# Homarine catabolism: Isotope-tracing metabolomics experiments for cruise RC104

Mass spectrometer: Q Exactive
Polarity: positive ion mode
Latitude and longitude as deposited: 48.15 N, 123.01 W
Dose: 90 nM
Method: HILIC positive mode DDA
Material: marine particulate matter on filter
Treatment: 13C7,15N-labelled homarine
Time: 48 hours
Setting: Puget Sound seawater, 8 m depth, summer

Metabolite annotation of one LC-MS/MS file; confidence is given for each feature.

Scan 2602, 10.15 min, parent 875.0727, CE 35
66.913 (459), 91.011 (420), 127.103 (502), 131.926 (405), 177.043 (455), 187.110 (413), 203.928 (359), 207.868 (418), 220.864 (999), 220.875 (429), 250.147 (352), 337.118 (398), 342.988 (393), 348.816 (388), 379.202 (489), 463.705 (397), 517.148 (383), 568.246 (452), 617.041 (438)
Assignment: Unknown.

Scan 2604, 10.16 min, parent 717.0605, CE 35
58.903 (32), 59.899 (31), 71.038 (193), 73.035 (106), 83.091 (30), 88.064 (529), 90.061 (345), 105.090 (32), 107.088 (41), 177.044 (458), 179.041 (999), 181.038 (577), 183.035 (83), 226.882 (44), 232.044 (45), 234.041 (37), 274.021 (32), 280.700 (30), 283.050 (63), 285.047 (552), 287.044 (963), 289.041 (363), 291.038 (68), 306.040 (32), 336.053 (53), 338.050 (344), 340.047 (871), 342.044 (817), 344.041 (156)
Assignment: No annotation.

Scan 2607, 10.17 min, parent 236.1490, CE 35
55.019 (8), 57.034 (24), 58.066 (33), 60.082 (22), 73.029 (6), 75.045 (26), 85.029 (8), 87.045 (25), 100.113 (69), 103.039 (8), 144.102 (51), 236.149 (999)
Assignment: Composition C10H22NO5+; not identified further. (p = 0.96).
Candidates for C10H21NO5 [M]+, with the chance of each: C[N+](C)(C)C(CCOCC(O)CO)C(=O)[O-]: 30% | other: 70%
Annotated peaks: 236.149 C10H22NO5+ (precursor) | 144.102 C7H14NO2+ | 103.039 C4H7O3+ | 100.113 C6H14N+ | 87.045 C4H7O2+ | 85.029 C4H5O2+ | 75.045 C3H7O2+ | 73.029 C3H5O2+ | 60.082 C3H10N+ | 58.066 C3H8N+ | 57.034 C3H5O+ | 55.019 C3H3O+

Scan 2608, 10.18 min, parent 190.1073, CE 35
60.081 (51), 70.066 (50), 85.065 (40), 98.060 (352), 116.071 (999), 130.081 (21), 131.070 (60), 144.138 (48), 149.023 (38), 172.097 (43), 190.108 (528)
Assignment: Composition C8H16NO4+; not identified further. (p = 1.00).
Annotated peaks: 190.108 C8H16NO4+ (precursor) | 172.097 C8H14NO3+ | 131.070 C6H11O3+ | 116.071 C5H10NO2+ | 98.060 C5H8NO+ | 85.065 C5H9O+ | 70.066 C4H8N+ | 60.081 C3H10N+

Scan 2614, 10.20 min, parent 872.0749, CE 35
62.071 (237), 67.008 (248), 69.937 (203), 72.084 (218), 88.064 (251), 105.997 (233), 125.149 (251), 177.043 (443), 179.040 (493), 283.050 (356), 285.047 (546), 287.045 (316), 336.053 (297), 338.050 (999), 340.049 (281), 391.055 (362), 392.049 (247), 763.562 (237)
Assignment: Unknown.

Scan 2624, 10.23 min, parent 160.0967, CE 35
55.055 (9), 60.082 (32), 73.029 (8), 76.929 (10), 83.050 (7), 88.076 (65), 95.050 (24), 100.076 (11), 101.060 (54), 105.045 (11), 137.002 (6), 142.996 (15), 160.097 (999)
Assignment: Composition C7H14NO3+; not identified further. (p = 1.00).
Candidates for C7H13NO3 [M+H]+, with the chance of each: C2:0 N-Acyl 5-aminovaleric acid, CC(=O)NCCCCC(=O)O: 18% | other: 82%
Annotated peaks: 160.097 C7H14NO3+ (precursor) | 101.060 C5H9O2+ | 100.076 C5H10NO+ | 95.050 C6H7O+ | 88.076 C4H10NO+ | 83.050 C5H7O+ | 73.029 C3H5O2+ | 60.082 C3H10N+ | 55.055 C4H7+

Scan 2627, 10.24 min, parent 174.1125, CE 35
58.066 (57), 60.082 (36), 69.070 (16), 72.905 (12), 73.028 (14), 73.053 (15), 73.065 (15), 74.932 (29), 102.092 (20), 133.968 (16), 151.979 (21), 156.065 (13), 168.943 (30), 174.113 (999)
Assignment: Composition C8H16NO3+; not identified further. (p = 0.96).
Annotated peaks: 174.113 C8H16NO3+ (precursor) | 102.092 C5H12NO+ | 73.065 C4H9O+ | 73.028 C3H5O2+ | 69.070 C5H9+ | 60.082 C3H10N+ | 58.066 C3H8N+

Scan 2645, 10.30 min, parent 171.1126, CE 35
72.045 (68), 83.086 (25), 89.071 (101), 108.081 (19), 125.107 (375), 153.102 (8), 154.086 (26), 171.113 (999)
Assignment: C8H15N2O2+; most likely C8H14N2O2 as [M+H]+. No structure assigned. Likely class: Carboxylic acids and derivatives. (p = 0.85).
Annotated peaks: 171.113 C8H15N2O2+ (precursor) | 154.086 C8H12NO2+ | 125.107 C7H13N2+ | 108.081 C7H10N+ | 89.071 C3H9N2O+ | 83.086 C6H11+ | 72.045 C3H6NO+

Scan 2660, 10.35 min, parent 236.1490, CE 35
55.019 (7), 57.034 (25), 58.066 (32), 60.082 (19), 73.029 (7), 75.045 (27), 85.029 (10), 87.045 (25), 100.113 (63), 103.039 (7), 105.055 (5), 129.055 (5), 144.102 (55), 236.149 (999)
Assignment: Composition C10H22NO5+; not identified further. (p = 0.96).
Candidates for C10H21NO5 [M]+, with the chance of each: C[N+](C)(C)C(CCOCC(O)CO)C(=O)[O-]: 30% | other: 70%
Annotated peaks: 236.149 C10H22NO5+ (precursor) | 144.102 C7H14NO2+ | 129.055 C6H9O3+ | 105.055 C4H9O3+ | 103.039 C4H7O3+ | 100.113 C6H14N+ | 87.045 C4H7O2+ | 85.029 C4H5O2+ | 75.045 C3H7O2+ | 73.029 C3H5O2+ | 60.082 C3H10N+ | 58.066 C3H8N+ | 57.034 C3H5O+ | 55.019 C3H3O+

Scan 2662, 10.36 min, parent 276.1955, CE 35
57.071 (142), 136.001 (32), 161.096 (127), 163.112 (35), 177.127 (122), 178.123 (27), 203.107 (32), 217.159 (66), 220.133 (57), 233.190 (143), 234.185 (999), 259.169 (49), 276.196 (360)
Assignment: Composition C17H26NO2+; not identified further. (p = 0.93).
Candidates for C17H25NO2 [M+H]+, with the chance of each: CC(C)(C)c1cc(C2CC(=O)N2)cc(C(C)(C)C)c1O (in silico): 10% | 3-(3,5-ditert-butyl-2-hydroxyphenyl)prop-2-enamide, CC(C)(C)c1cc(C=CC(N)=O)c(O)c(C(C)(C)C)c1: 3% | other: 87%
Annotated peaks: 276.196 C17H26NO2+ (precursor) | 259.169 C17H23O2+ | 234.185 C15H24NO+ | 233.190 C16H25O+ | 220.133 C13H18NO2+ | 217.159 C15H21O+ | 177.127 C12H17O+ | 161.096 C11H13O+ | 57.071 C4H9+

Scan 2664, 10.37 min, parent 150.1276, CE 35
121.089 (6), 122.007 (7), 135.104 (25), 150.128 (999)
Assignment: Composition C10H16N+; not identified further. (p = 0.98).
Annotated peaks: 150.128 C10H16N+ (precursor) | 135.104 C9H13N+• | 121.089 C8H11N+•

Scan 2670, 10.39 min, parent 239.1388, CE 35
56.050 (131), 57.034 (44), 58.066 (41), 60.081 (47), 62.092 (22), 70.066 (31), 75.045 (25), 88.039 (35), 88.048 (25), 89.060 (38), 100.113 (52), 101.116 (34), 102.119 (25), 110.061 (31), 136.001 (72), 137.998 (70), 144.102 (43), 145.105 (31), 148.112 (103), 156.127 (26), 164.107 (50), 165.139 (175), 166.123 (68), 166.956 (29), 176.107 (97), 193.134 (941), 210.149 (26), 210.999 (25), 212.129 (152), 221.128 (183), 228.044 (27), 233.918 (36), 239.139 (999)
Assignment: Composition C12H19N2O3+; not identified further. (p = 0.97).
Annotated peaks: 239.139 C12H19N2O3+ (precursor) | 221.128 C12H17N2O2+ | 212.129 C11H18NO3+ | 193.134 C11H17N2O+ | 176.107 C11H14NO+ | 166.123 C10H16NO+ | 165.139 C10H17N2+ | 164.107 C10H14NO+ | 148.112 C10H14N+ | 144.102 C7H14NO2+ | 100.113 C6H14N+ | 60.081 C3H10N+ | 58.066 C3H8N+ | 57.034 C3H5O+ | 56.050 C3H6N+

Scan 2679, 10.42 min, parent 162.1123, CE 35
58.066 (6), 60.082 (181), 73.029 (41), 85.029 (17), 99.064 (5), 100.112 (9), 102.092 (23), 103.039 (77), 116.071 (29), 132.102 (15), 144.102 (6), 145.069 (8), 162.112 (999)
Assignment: Composition C7H16NO3+; not identified further. (p = 1.00).
Annotated peaks: 162.112 C7H16NO3+ (precursor) | 132.102 C6H14NO2+ | 116.071 C5H10NO2+ | 103.039 C4H7O3+ | 102.092 C5H12NO+ | 100.112 C6H14N+ | 85.029 C4H5O2+ | 73.029 C3H5O2+ | 60.082 C3H10N+

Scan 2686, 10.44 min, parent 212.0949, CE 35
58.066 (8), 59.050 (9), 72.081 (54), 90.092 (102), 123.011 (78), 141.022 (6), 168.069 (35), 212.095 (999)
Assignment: Composition C7H18NO4S+; not identified further. Likely class: Organic sulfonic acids and derivatives. (p = 1.00).
Annotated peaks: 212.095 C7H18NO4S+ (precursor) | 168.069 C5H14NO3S+ | 141.022 C3H9O4S+ | 123.011 C3H7O3S+ | 90.092 C4H12NO+ | 72.081 C4H10N+ | 59.050 C3H7O+ | 58.066 C3H8N+

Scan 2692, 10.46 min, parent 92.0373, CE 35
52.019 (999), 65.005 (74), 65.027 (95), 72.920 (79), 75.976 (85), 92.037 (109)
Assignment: No confident match or formula.

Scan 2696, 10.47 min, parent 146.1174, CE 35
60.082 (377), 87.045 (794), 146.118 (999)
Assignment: Composition C7H16NO2+; not identified further. (p = 1.00).
Candidates for C7H16NO2 [M]+, with the chance of each: Deoxycarnitine, C[N+](C)(C)CCCC(=O)O: 41% | Acetylcholine, CC(=O)OCC[N+](C)(C)C: 32% | other: 27%
Annotated peaks: 146.118 C7H16NO2+ (precursor) | 87.045 C4H7O2+ | 60.082 C3H10N+

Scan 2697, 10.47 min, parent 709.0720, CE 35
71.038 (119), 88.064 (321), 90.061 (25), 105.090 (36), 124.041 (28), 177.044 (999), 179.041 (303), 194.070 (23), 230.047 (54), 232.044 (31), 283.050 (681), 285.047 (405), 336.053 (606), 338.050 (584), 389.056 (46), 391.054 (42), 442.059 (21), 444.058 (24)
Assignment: No annotation.

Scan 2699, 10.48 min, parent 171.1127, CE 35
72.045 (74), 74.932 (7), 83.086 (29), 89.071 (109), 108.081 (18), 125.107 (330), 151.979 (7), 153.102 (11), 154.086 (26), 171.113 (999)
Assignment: Composition C8H15N2O2+; not identified further. (p = 0.99).
Annotated peaks: 171.113 C8H15N2O2+ (precursor) | 154.086 C8H12NO2+ | 125.107 C7H13N2+ | 108.081 C7H10N+ | 89.071 C3H9N2O+ | 83.086 C6H11+ | 72.045 C3H6NO+
